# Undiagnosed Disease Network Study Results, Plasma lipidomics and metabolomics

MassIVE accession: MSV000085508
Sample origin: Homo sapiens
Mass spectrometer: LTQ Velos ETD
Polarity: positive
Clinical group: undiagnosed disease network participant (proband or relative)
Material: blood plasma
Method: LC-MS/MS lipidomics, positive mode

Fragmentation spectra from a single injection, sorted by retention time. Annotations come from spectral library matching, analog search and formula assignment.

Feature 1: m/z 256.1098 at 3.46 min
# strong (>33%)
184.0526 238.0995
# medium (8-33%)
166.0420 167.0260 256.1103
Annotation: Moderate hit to Radafaxine, c1ccc(C2(O)OCC(C)(C)NC2C)cc1Cl; C13H18ClNO2 as [M+H]+. The formula is firmer than the structure. The spectrum does not separate it from hydroxybupropion (CC(NC(C)(C)CO)C(=O)c1cccc(Cl)c1).
Assigned peaks: 256.1103 precursor; 238.0995 C13H17ClNO+ (loss of H2O); 184.0526 C9H11ClNO+ (loss of C4H8O); 167.0260 C9H8ClO+ (loss of C4H11NO); 166.0420 C9H9ClN+ (loss of C4H10O2)

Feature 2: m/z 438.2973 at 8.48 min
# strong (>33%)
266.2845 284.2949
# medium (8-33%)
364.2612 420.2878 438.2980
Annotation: C21H44NO6P, seen as [M+H]+: LPE O-16:1.
Assigned peaks: 438.2980 precursor; 420.2878 C21H43NO5P+ (loss of H2O); 364.2612 C18H39NO4P+ (loss of C3H6O2); 284.2949 C18H38NO+; 266.2845 C18H36N+

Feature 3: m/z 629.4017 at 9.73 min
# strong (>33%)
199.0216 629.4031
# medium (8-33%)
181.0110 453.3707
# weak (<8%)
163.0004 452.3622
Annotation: Ion C35H58NaO8+, likely [M+Na]+ of C35H58O8; structure open.
Assigned peaks: 629.4031 precursor; 453.3707 C29H50NaO2+; 199.0216 C6H8NaO6+; 181.0110 C6H6NaO5+; 163.0004 C6H4NaO4+
Structure candidates for C35H58O8 [M+Na]+, most likely first: 0.14 Cc1c(C)c2c(c(C)c1OC1OC(C(=O)O)C(O)C(O)C1O)CCC(C)(CCCC(C)CCCC(C)CCCC(C)C)O2 (in silico); 0.86 not listed

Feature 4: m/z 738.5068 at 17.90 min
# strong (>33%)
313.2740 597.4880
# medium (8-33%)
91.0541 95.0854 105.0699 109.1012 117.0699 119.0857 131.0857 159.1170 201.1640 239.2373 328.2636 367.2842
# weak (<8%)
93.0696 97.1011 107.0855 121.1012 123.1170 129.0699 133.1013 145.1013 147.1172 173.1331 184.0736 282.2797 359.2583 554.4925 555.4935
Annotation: Ion formula C41H73NO8P+; adduct and structure open. Class: Glycerophospholipids.
Assigned peaks: 597.4880 C39H65O4+; 554.4925 C37H64NO2+; 367.2842 C22H39O4+; 328.2636 C22H34NO+; 313.2740 C19H37O3+; 239.2373 C16H31O+; 201.1640 C15H21+; 184.0736 C5H15NO4P+; 159.1170 C12H15+; 147.1172 C11H15+; 145.1013 C11H13+; 133.1013 C10H13+; 131.0857 C10H11+; 123.1170 C9H15+; 121.1012 C9H13+; 119.0857 C9H11+; 117.0699 C9H9+; 109.1012 C8H13+; 107.0855 C8H11+; 105.0699 C8H9+; 95.0854 C7H11+; 93.0696 C7H9+; 91.0541 C7H7+

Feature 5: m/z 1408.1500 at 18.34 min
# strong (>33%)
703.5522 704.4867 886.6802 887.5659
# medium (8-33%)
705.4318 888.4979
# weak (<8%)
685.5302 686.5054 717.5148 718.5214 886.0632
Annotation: No confident match or formula.

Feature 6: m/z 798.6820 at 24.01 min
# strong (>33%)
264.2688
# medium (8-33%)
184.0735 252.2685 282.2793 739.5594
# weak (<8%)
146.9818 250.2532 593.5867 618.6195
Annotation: [M+H]+ of HexCer 18:1;O2/23:0, C47H91NO8 (rule-based lipid annotation).
Assigned peaks: 618.6195 C41H80NO2+; 282.2793 C18H36NO+; 264.2688 C18H34N+; 252.2685 C17H34N+; 250.2532 C17H32N+

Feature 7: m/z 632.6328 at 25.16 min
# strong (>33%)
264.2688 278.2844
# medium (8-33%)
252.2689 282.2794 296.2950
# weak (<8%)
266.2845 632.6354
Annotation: Ion formula C42H82NO2+; adduct and structure open. Class: Sphingolipids.
Assigned peaks: 632.6354 precursor; 296.2950 C19H38NO+; 282.2794 C18H36NO+; 278.2844 C19H36N+; 266.2845 C18H36N+; 264.2688 C18H34N+; 252.2689 C17H34N+

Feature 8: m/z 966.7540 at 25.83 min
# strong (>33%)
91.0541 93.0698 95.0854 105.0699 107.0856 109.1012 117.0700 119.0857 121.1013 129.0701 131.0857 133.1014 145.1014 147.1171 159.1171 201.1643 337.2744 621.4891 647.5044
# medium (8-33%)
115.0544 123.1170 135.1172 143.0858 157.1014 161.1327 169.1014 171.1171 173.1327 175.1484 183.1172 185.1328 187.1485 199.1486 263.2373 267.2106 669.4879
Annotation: Level 3: TG 60:13 | C63H96O6 | [M+NH4]+.
Assigned peaks: 669.4879 C45H65O4+; 647.5044 C43H67O4+; 621.4891 C41H65O4+; 337.2744 C21H37O3+; 267.2106 C20H27+; 263.2373 C18H31O+; 201.1643 C15H21+; 199.1486 C15H19+; 187.1485 C14H19+; 185.1328 C14H17+; 183.1172 C14H15+; 175.1484 C13H19+; 173.1327 C13H17+; 171.1171 C13H15+; 169.1014 C13H13+; 161.1327 C12H17+; 159.1171 C12H15+; 157.1014 C12H13+; 147.1171 C11H15+; 145.1014 C11H13+; 143.0858 C11H11+; 135.1172 C10H15+; 133.1014 C10H13+; 131.0857 C10H11+; 129.0701 C10H9+; 123.1170 C9H15+; 121.1013 C9H13+; 119.0857 C9H11+; 117.0700 C9H9+; 115.0544 C9H7+; 109.1012 C8H13+; 107.0856 C8H11+; 105.0699 C8H9+; 95.0854 C7H11+; 93.0698 C7H9+; 91.0541 C7H7+
